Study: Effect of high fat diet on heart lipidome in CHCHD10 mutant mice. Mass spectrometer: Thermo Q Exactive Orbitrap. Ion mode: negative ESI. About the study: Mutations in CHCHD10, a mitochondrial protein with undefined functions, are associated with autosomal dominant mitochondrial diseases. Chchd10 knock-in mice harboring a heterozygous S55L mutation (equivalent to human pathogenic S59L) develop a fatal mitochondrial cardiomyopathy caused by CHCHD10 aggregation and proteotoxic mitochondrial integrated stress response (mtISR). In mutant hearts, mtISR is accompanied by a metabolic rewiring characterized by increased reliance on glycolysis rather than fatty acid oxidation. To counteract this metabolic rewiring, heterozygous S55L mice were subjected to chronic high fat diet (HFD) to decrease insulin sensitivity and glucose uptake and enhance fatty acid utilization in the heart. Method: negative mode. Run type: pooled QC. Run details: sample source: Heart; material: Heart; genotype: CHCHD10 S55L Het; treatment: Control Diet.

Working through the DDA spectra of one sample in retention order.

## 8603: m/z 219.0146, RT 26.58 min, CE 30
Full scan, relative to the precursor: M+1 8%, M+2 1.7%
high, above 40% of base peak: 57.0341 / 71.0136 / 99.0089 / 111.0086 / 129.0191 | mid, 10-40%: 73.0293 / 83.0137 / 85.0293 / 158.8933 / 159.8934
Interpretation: The ion is C7H7O8-.
Peaks:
  129.0191: C5H5O4-
  111.0086: C5H3O3-
  99.0089: C4H3O3-
  85.0293: C4H5O2-
  83.0137: C4H3O2-
  73.0293: C3H5O2-
  71.0136: C3H3O2-
  57.0341: C3H5O-

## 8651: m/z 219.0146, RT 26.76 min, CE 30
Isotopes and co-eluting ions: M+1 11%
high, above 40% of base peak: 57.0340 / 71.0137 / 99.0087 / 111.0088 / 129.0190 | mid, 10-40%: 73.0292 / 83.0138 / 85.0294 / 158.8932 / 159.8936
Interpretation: The ion is C7H7O8-.
Peaks:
  129.0190: C5H5O4-
  111.0088: C5H3O3-
  99.0087: C4H3O3-
  85.0294: C4H5O2-
  83.0138: C4H3O2-
  73.0292: C3H5O2-
  71.0137: C3H3O2-
  57.0340: C3H5O-

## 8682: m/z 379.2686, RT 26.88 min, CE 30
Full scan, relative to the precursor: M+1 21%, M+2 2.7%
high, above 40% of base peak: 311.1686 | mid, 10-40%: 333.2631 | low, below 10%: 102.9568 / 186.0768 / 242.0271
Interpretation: Not annotated.

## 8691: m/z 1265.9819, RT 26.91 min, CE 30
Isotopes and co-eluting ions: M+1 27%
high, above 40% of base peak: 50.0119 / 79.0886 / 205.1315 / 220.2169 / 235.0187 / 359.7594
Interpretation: Unknown.

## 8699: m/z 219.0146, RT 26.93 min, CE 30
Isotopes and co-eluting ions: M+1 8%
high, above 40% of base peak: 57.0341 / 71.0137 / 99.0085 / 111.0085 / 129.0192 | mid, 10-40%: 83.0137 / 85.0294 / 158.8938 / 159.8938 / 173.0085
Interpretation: The ion is C7H7O8-.
Peaks:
  173.0085: C6H5O6-
  129.0192: C5H5O4-
  111.0085: C5H3O3-
  99.0085: C4H3O3-
  85.0294: C4H5O2-
  83.0137: C4H3O2-
  71.0137: C3H3O2-
  57.0341: C3H5O-

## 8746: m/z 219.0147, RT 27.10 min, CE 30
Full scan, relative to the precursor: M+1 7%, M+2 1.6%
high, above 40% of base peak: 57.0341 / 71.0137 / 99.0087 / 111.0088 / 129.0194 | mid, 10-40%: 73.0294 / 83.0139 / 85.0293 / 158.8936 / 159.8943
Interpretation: The ion is C7H7O8-.
Peaks:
  129.0194: C5H5O4-
  111.0088: C5H3O3-
  99.0087: C4H3O3-
  85.0293: C4H5O2-
  83.0139: C4H3O2-
  73.0294: C3H5O2-
  71.0137: C3H3O2-
  57.0341: C3H5O-

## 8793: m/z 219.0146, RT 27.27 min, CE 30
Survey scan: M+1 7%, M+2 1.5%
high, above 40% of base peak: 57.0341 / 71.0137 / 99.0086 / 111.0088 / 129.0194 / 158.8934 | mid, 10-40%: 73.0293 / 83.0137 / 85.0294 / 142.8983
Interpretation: The ion is C7H7O8-.
Peaks:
  129.0194: C5H5O4-
  111.0088: C5H3O3-
  99.0086: C4H3O3-
  85.0294: C4H5O2-
  83.0137: C4H3O2-
  73.0293: C3H5O2-
  71.0137: C3H3O2-
  57.0341: C3H5O-

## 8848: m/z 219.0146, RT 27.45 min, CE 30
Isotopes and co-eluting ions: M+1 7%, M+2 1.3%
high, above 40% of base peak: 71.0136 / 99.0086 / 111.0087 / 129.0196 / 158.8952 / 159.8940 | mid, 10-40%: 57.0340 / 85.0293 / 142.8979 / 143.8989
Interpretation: The ion is C7H7O8-.
Peaks:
  129.0196: C5H5O4-
  111.0087: C5H3O3-
  99.0086: C4H3O3-
  85.0293: C4H5O2-
  71.0136: C3H3O2-
  57.0340: C3H5O-

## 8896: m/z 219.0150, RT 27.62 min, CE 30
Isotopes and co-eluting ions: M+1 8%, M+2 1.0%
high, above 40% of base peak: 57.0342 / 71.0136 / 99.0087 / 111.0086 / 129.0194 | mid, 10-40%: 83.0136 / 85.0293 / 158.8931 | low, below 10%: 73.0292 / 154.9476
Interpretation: The ion is C7H7O8-.
Peaks:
  129.0194: C5H5O4-
  111.0086: C5H3O3-
  99.0087: C4H3O3-
  85.0293: C4H5O2-
  83.0136: C4H3O2-
  73.0292: C3H5O2-
  71.0136: C3H3O2-
  57.0342: C3H5O-

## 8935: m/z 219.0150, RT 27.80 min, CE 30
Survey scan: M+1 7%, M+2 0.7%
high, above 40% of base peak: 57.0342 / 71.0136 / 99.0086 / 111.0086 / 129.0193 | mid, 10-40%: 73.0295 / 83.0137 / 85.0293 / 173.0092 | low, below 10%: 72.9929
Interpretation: The ion is C7H7O8-.
Peaks:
  173.0092: C6H5O6-
  129.0193: C5H5O4-
  111.0086: C5H3O3-
  99.0086: C4H3O3-
  85.0293: C4H5O2-
  83.0137: C4H3O2-
  73.0295: C3H5O2-
  72.9929: C2HO3-
  71.0136: C3H3O2-
  57.0342: C3H5O-

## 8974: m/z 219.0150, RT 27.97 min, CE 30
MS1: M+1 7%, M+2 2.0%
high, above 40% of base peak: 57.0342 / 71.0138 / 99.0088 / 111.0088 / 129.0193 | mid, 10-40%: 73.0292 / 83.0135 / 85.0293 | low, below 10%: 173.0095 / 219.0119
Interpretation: The ion is C7H7O8-.
Peaks:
  219.0119: C7H7O8- (precursor)
  173.0095: C6H5O6-
  129.0193: C5H5O4-
  111.0088: C5H3O3-
  99.0088: C4H3O3-
  85.0293: C4H5O2-
  83.0135: C4H3O2-
  73.0292: C3H5O2-
  71.0138: C3H3O2-
  57.0342: C3H5O-

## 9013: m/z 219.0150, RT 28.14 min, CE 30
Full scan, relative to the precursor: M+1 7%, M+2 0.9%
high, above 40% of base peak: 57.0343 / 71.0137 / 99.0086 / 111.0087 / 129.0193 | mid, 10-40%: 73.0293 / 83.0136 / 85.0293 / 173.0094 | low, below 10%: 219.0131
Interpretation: The ion is C7H7O8-.
Peaks:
  219.0131: C7H7O8- (precursor)
  173.0094: C6H5O6-
  129.0193: C5H5O4-
  111.0087: C5H3O3-
  99.0086: C4H3O3-
  85.0293: C4H5O2-
  83.0136: C4H3O2-
  73.0293: C3H5O2-
  71.0137: C3H3O2-
  57.0343: C3H5O-

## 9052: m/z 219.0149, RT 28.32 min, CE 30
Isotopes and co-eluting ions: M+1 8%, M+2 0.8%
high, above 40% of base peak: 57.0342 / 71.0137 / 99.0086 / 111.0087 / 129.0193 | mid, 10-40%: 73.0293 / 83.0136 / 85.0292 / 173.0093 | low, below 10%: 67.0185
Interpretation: The ion is C7H7O8-.
Peaks:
  173.0093: C6H5O6-
  129.0193: C5H5O4-
  111.0087: C5H3O3-
  99.0086: C4H3O3-
  85.0292: C4H5O2-
  83.0136: C4H3O2-
  73.0293: C3H5O2-
  71.0137: C3H3O2-
  67.0185: C4H3O-
  57.0342: C3H5O-

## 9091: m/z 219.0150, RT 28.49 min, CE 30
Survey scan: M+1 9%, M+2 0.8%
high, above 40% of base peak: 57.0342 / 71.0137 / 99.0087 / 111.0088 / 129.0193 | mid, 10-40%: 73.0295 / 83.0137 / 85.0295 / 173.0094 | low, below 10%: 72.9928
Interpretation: The ion is C7H7O8-.
Peaks:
  173.0094: C6H5O6-
  129.0193: C5H5O4-
  111.0088: C5H3O3-
  99.0087: C4H3O3-
  85.0295: C4H5O2-
  83.0137: C4H3O2-
  73.0295: C3H5O2-
  72.9928: C2HO3-
  71.0137: C3H3O2-
  57.0342: C3H5O-

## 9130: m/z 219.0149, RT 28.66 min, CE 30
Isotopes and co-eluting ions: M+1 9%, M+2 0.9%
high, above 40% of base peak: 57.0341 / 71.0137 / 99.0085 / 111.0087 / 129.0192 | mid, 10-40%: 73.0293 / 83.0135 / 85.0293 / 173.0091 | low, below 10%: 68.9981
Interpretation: The ion is C7H7O8-.
Peaks:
  173.0091: C6H5O6-
  129.0192: C5H5O4-
  111.0087: C5H3O3-
  99.0085: C4H3O3-
  85.0293: C4H5O2-
  83.0135: C4H3O2-
  73.0293: C3H5O2-
  71.0137: C3H3O2-
  68.9981: C3HO2-
  57.0341: C3H5O-

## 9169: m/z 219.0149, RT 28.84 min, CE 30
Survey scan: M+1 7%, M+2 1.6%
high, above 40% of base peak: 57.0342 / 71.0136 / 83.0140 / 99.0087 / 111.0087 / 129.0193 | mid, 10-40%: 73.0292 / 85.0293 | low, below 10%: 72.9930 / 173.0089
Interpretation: The ion is C7H7O8-.
Peaks:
  173.0089: C6H5O6-
  129.0193: C5H5O4-
  111.0087: C5H3O3-
  99.0087: C4H3O3-
  85.0293: C4H5O2-
  83.0140: C4H3O2-
  73.0292: C3H5O2-
  72.9930: C2HO3-
  71.0136: C3H3O2-
  57.0342: C3H5O-

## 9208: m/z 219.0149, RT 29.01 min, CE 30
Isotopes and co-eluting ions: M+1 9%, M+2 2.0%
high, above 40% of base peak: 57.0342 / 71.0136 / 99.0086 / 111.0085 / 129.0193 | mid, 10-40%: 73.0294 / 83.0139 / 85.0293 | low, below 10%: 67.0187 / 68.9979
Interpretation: The ion is C7H7O8-.
Peaks:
  129.0193: C5H5O4-
  111.0085: C5H3O3-
  99.0086: C4H3O3-
  85.0293: C4H5O2-
  83.0139: C4H3O2-
  73.0294: C3H5O2-
  71.0136: C3H3O2-
  68.9979: C3HO2-
  67.0187: C4H3O-
  57.0342: C3H5O-

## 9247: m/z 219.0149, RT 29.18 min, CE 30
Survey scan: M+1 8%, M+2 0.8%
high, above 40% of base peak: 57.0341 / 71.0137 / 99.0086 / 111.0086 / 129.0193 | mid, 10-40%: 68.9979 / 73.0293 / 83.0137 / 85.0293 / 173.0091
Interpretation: The ion is C7H7O8-.
Peaks:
  173.0091: C6H5O6-
  129.0193: C5H5O4-
  111.0086: C5H3O3-
  99.0086: C4H3O3-
  85.0293: C4H5O2-
  83.0137: C4H3O2-
  73.0293: C3H5O2-
  71.0137: C3H3O2-
  68.9979: C3HO2-
  57.0341: C3H5O-

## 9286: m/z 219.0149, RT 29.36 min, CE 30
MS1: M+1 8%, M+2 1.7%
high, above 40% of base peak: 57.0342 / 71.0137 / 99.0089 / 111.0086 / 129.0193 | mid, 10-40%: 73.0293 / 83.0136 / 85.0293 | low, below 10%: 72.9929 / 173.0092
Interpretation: The ion is C7H7O8-.
Peaks:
  173.0092: C6H5O6-
  129.0193: C5H5O4-
  111.0086: C5H3O3-
  99.0089: C4H3O3-
  85.0293: C4H5O2-
  83.0136: C4H3O2-
  73.0293: C3H5O2-
  72.9929: C2HO3-
  71.0137: C3H3O2-
  57.0342: C3H5O-

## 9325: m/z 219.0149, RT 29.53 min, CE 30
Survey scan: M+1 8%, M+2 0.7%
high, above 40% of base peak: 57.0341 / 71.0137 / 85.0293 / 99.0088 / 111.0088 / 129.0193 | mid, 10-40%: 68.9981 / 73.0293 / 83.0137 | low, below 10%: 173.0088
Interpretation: The ion is C7H7O8-.
Peaks:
  173.0088: C6H5O6-
  129.0193: C5H5O4-
  111.0088: C5H3O3-
  99.0088: C4H3O3-
  85.0293: C4H5O2-
  83.0137: C4H3O2-
  73.0293: C3H5O2-
  71.0137: C3H3O2-
  68.9981: C3HO2-
  57.0341: C3H5O-

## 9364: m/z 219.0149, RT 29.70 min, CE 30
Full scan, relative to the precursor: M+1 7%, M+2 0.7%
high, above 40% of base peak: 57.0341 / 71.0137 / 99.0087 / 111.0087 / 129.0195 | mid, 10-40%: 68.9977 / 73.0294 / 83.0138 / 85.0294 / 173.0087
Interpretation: The ion is C7H7O8-.
Peaks:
  173.0087: C6H5O6-
  129.0195: C5H5O4-
  111.0087: C5H3O3-
  99.0087: C4H3O3-
  85.0294: C4H5O2-
  83.0138: C4H3O2-
  73.0294: C3H5O2-
  71.0137: C3H3O2-
  68.9977: C3HO2-
  57.0341: C3H5O-

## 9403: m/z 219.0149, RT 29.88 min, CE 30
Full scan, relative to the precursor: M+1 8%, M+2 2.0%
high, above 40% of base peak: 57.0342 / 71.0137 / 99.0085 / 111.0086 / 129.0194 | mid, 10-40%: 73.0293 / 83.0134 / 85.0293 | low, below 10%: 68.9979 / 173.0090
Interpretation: The ion is C7H7O8-.
Peaks:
  173.0090: C6H5O6-
  129.0194: C5H5O4-
  111.0086: C5H3O3-
  99.0085: C4H3O3-
  85.0293: C4H5O2-
  83.0134: C4H3O2-
  73.0293: C3H5O2-
  71.0137: C3H3O2-
  68.9979: C3HO2-
  57.0342: C3H5O-
